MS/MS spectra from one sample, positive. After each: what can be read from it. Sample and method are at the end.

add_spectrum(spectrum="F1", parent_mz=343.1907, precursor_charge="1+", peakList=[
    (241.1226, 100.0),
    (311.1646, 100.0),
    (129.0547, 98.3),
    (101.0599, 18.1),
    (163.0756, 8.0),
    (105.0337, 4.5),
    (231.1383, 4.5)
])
The ion is C21H27O4+. Estimated probability 1.00. Eluted at 10.4 min.
Peak formulas, by exact mass: 311.1646 C20H23O3+ loss of CH4O; 241.1226 C16H17O2+ loss of C5H10O2; 231.1383 C15H19O2+ loss of C6H8O2; 163.0756 C10H11O2+ loss of C11H16O2; 129.0547 C6H9O3+; 105.0337 C7H5O+; 101.0599 C5H9O2+

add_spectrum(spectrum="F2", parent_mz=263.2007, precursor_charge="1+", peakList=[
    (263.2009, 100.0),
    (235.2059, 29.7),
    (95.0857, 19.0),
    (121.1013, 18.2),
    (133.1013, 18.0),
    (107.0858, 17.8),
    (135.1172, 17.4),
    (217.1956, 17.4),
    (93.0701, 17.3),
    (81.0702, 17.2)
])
The ion is C17H27O2+. Estimated probability 1.00. Eluted at 10.5 min.
Peak formulas, by exact mass: 263.2009 C17H27O2+ precursor; 235.2059 C16H27O+ loss of CO; 217.1956 C16H25+ loss of CH2O2; 135.1172 C10H15+ loss of C7H12O2; 133.1013 C10H13+ loss of C7H14O2; 121.1013 C9H13+ loss of C8H14O2; 107.0858 C8H11+ loss of C9H16O2; 95.0857 C7H11+ loss of C10H16O2; 93.0701 C7H9+ loss of C10H18O2; 81.0702 C6H9+ loss of C11H18O2

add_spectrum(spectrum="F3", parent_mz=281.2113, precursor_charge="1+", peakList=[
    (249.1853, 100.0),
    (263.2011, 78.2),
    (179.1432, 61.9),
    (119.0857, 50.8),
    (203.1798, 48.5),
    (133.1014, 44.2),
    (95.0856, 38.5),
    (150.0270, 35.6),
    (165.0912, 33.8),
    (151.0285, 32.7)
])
The ion is C17H29O3+. Estimated probability 1.00. Eluted at 10.5 min.
Peak formulas, by exact mass: 263.2011 C17H27O2+ loss of H2O; 249.1853 C16H25O2+ loss of CH4O; 203.1798 C15H23+ loss of C2H6O3; 179.1432 C12H19O+ loss of C5H10O2; 165.0912 C10H13O2+ loss of C7H16O; 133.1014 C10H13+ loss of C7H16O3; 119.0857 C9H11+ loss of C8H18O3; 95.0856 C7H11+ loss of C10H18O3

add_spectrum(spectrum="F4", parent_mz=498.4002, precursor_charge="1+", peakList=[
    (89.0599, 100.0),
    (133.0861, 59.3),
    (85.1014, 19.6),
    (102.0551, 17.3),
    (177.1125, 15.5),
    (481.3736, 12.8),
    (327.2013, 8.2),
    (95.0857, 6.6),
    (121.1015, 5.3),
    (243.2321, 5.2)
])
Ion C25H56NO8+, likely [M+NH4]+ of C25H52O8; structure open. Estimated probability 0.96. Eluted at 10.5 min.
Structure candidates for C25H52O8 [M+NH4]+, most likely first: CCCCCCCCCCCOCCOCCOCCOCCOCCOCCOCCO: 0.37; none of these: 0.63
Peak formulas, by exact mass: 481.3736 C25H53O8+ loss of NH3; 327.2013 C14H31O8+ loss of C11H25N; 243.2321 C15H31O2+; 177.1125 C8H17O4+; 133.0861 C6H13O3+; 121.1015 C9H13+; 95.0857 C7H11+; 89.0599 C4H9O2+; 85.1014 C6H13+

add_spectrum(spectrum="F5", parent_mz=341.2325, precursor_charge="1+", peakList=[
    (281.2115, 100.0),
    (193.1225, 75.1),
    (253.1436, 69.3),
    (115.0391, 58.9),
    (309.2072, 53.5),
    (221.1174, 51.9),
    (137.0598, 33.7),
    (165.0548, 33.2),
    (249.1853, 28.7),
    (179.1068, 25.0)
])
Ion C19H33O5+, likely [M+H]+ of C19H32O5; structure open. Estimated probability 0.90. Eluted at 10.5 min.
Peak formulas, by exact mass: 309.2072 C18H29O4+ loss of CH4O; 281.2115 C17H29O3+ loss of C2H4O2; 253.1436 C14H21O4+ loss of C5H12O; 249.1853 C16H25O2+ loss of C3H8O3; 193.1225 C12H17O2+ loss of C7H16O3; 179.1068 C11H15O2+ loss of C8H18O3; 165.0548 C9H9O3+ loss of C10H24O2; 137.0598 C8H9O2+; 115.0391 C5H7O3+

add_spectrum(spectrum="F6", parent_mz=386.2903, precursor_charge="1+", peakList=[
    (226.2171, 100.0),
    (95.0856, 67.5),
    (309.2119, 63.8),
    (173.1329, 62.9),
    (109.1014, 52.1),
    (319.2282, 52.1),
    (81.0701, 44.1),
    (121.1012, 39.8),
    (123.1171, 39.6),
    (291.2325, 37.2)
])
The ion is C21H40NO5+. Estimated probability 0.93. Eluted at 10.5 min.
Peak formulas, by exact mass: 291.2325 C19H31O2+ loss of C2H9NO3; 226.2171 C14H28NO+ loss of C7H12O4; 173.1329 C13H17+; 123.1171 C9H15+; 121.1012 C9H13+; 109.1014 C8H13+; 95.0856 C7H11+; 81.0701 C6H9+

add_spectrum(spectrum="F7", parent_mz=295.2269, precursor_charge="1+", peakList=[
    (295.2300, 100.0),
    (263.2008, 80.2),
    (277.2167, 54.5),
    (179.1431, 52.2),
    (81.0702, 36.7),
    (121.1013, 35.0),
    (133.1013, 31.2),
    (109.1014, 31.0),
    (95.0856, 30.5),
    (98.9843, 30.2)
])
Unassigned. Eluted at 10.6 min.

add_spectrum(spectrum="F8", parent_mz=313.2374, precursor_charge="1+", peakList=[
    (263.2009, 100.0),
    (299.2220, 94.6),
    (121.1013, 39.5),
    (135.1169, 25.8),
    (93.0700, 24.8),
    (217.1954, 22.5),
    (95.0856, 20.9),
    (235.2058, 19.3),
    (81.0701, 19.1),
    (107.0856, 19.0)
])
Ion C18H33O4+, likely [M+H]+ of C18H32O4; structure open. Estimated probability 0.84. Eluted at 10.6 min.
Peak formulas, by exact mass: 299.2220 C17H31O4+ loss of CH2; 263.2009 C17H27O2+ loss of CH6O2; 235.2058 C16H27O+ loss of C2H6O3; 217.1954 C16H25+ loss of C2H8O4; 135.1169 C10H15+ loss of C8H18O4; 121.1013 C9H13+ loss of C9H20O4; 107.0856 C8H11+; 95.0856 C7H11+; 93.0700 C7H9+; 81.0701 C6H9+

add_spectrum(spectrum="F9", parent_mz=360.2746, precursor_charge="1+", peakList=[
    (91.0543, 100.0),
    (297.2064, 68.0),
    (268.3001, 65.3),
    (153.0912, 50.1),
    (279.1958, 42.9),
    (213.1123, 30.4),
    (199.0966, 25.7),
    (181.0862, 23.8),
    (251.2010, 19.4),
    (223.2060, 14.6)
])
The ion is C19H38NO5+. Estimated probability 0.95. Eluted at 10.6 min.
Peak formulas, by exact mass: 297.2064 C17H29O4+ loss of C2H9NO; 279.1958 C17H27O3+ loss of C2H11NO2; 251.2010 C16H27O2+ loss of C3H11NO3; 223.2060 C15H27O+ loss of C4H11NO4; 181.0862 C10H13O3+ loss of C9H25NO2; 153.0912 C9H13O2+; 91.0543 C7H7+

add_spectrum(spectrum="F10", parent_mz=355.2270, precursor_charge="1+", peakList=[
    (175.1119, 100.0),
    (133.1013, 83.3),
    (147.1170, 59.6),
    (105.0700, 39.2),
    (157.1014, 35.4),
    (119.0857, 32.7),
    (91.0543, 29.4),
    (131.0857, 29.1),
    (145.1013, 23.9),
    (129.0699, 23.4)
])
The ion is C23H31O3+. Estimated probability 1.00. Eluted at 10.6 min.
Peak formulas, by exact mass: 175.1119 C12H15O+ loss of C11H16O2; 157.1014 C12H13+ loss of C11H18O3; 147.1170 C11H15+; 145.1013 C11H13+; 133.1013 C10H13+; 131.0857 C10H11+; 129.0699 C10H9+; 119.0857 C9H11+; 105.0700 C8H9+; 91.0543 C7H7+

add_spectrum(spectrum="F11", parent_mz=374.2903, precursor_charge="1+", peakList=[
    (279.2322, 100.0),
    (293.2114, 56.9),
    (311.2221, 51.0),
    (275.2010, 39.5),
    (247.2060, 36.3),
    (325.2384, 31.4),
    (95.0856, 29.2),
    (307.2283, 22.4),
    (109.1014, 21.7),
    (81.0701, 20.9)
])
Ion C20H40NO5+, likely [M+NH4]+ of C20H36O5; structure open. Estimated probability 0.97. Eluted at 10.6 min.
Peak formulas, by exact mass: 325.2384 C19H33O4+ loss of CH7NO; 311.2221 C18H31O4+ loss of C2H9NO; 293.2114 C18H29O3+ loss of C2H11NO2; 279.2322 C18H31O2+ loss of C2H9NO3; 275.2010 C18H27O2+ loss of C2H13NO3; 247.2060 C17H27O+ loss of C3H13NO4; 109.1014 C8H13+; 95.0856 C7H11+; 81.0701 C6H9+

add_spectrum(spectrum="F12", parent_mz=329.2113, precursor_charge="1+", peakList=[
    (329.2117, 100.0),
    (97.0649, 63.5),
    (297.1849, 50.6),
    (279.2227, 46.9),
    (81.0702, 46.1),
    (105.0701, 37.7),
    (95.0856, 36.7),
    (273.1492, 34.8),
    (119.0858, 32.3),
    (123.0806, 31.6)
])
The ion is C21H29O3+. Estimated probability 1.00. Eluted at 10.6 min.
Peak formulas, by exact mass: 329.2117 C21H29O3+ precursor; 297.1849 C20H25O2+ loss of CH4O; 273.1492 C17H21O3+ loss of C4H8; 123.0806 C8H11O+; 119.0858 C9H11+; 105.0701 C8H9+; 97.0649 C6H9O+; 95.0856 C7H11+; 81.0702 C6H9+

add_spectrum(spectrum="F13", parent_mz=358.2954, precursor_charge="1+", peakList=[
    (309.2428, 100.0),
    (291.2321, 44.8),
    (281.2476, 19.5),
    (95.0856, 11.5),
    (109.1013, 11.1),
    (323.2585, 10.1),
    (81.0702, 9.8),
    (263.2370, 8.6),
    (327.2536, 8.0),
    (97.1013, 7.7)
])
Ion C20H40NO4+, likely [M+NH4]+ of C20H36O4; structure open. Estimated probability 0.98. Eluted at 10.7 min.
Peak formulas, by exact mass: 327.2536 C19H35O4+ loss of CH5N; 323.2585 C20H35O3+ loss of H2O + NH3; 309.2428 C19H33O3+ loss of CH7NO; 291.2321 C19H31O2+ loss of CH9NO2; 281.2476 C18H33O2+ loss of C2H7NO2; 263.2370 C18H31O+ loss of C2H9NO3; 109.1013 C8H13+; 97.1013 C7H13+; 95.0856 C7H11+; 81.0702 C6H9+

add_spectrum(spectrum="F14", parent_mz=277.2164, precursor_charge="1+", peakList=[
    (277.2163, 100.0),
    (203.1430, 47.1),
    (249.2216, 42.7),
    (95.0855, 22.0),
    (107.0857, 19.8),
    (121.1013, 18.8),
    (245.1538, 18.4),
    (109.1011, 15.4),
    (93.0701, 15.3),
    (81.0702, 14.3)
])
The ion is C18H29O2+. Estimated probability 1.00. Eluted at 10.7 min.
Peak formulas, by exact mass: 277.2163 C18H29O2+ precursor; 249.2216 C17H29O+ loss of CO; 203.1430 C14H19O+ loss of C4H10O; 121.1013 C9H13+ loss of C9H16O2; 109.1011 C8H13+ loss of C10H16O2; 107.0857 C8H11+ loss of C10H18O2; 95.0855 C7H11+ loss of C11H18O2; 93.0701 C7H9+ loss of C11H20O2; 81.0702 C6H9+ loss of C12H20O2

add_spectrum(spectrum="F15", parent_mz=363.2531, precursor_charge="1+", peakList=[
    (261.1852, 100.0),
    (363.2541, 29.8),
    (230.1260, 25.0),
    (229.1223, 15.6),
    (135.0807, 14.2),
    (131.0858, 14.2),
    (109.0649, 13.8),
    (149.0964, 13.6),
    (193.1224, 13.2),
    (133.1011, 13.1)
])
The ion is C22H35O4+. Estimated probability 1.00. Eluted at 10.7 min.
Peak formulas, by exact mass: 363.2541 C22H35O4+ precursor; 261.1852 C17H25O2+ loss of C5H10O2; 193.1224 C12H17O2+ loss of C10H18O2; 149.0964 C10H13O+; 135.0807 C9H11O+; 133.1011 C10H13+; 131.0858 C10H11+; 109.0649 C7H9O+

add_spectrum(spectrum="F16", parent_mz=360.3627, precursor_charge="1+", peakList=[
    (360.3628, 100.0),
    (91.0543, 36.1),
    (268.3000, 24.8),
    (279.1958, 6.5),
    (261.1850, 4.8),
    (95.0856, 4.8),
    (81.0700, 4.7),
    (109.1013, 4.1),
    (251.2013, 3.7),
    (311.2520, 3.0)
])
The ion is C25H46N+. Estimated probability 0.98. Eluted at 10.7 min.
Peak formulas, by exact mass: 360.3628 C25H46N+ precursor; 268.3000 C18H38N+ loss of C7H8; 109.1013 C8H13+; 95.0856 C7H11+; 91.0543 C7H7+; 81.0700 C6H9+

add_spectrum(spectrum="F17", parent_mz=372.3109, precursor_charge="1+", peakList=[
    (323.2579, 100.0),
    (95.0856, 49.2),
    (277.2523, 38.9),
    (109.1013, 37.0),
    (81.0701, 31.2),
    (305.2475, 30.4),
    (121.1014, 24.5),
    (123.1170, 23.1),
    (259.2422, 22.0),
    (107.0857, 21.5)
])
Ion C21H42NO4+, likely [M+NH4]+ of C21H38O4; structure open. Estimated probability 0.97. Eluted at 10.7 min.
Peak formulas, by exact mass: 323.2579 C20H35O3+ loss of CH7NO; 305.2475 C20H33O2+ loss of CH9NO2; 277.2523 C19H33O+ loss of C2H9NO3; 259.2422 C19H31+ loss of C2H11NO4; 123.1170 C9H15+; 121.1014 C9H13+; 109.1013 C8H13+; 107.0857 C8H11+; 95.0856 C7H11+; 81.0701 C6H9+

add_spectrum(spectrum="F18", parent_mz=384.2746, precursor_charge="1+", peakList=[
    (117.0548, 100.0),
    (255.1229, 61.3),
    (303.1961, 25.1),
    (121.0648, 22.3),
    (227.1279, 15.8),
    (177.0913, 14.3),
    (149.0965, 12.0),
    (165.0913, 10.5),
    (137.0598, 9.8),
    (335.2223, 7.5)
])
The ion is C21H38NO5+. Estimated probability 1.00. Eluted at 10.7 min.
Peak formulas, by exact mass: 335.2223 C20H31O4+ loss of CH7NO; 303.1961 C19H27O3+ loss of C2H11NO2; 255.1229 C13H19O5+ loss of C8H19N; 227.1279 C12H19O4+ loss of C9H19NO; 177.0913 C11H13O2+; 165.0913 C10H13O2+; 149.0965 C10H13O+; 137.0598 C8H9O2+; 121.0648 C8H9O+; 117.0548 C5H9O3+

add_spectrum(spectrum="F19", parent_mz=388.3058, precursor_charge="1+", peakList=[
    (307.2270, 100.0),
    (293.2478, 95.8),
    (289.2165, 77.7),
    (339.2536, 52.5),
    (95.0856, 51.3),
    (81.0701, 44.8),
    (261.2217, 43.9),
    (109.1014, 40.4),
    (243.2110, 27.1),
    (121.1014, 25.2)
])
The ion is C21H42NO5+. Estimated probability 1.00. Eluted at 10.7 min.
Peak formulas, by exact mass: 339.2536 C20H35O4+ loss of CH7NO; 307.2270 C19H31O3+ loss of C2H11NO2; 293.2478 C19H33O2+ loss of C2H9NO3; 289.2165 C19H29O2+ loss of C2H13NO3; 261.2217 C18H29O+ loss of C3H13NO4; 243.2110 C18H27+ loss of C3H15NO5; 121.1014 C9H13+; 109.1014 C8H13+; 95.0856 C7H11+; 81.0701 C6H9+

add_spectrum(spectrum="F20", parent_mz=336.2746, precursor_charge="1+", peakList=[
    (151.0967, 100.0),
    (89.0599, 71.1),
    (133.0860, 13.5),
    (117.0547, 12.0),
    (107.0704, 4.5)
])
The ion is C17H38NO5+. Estimated probability 0.99. Eluted at 10.7 min.
Peak formulas, by exact mass: 151.0967 C6H15O4+ loss of C11H23NO; 117.0547 C5H9O3+; 107.0704 C4H11O3+

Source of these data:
Source given for the study: Ocean Environmental Samples
Acquired on: Q Exactive
Study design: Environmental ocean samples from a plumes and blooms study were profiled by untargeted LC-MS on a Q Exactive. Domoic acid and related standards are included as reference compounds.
Method: Q Exactive LC-MS
Study: 220420 PlumesBlooms EnvMetabOrbi
Repository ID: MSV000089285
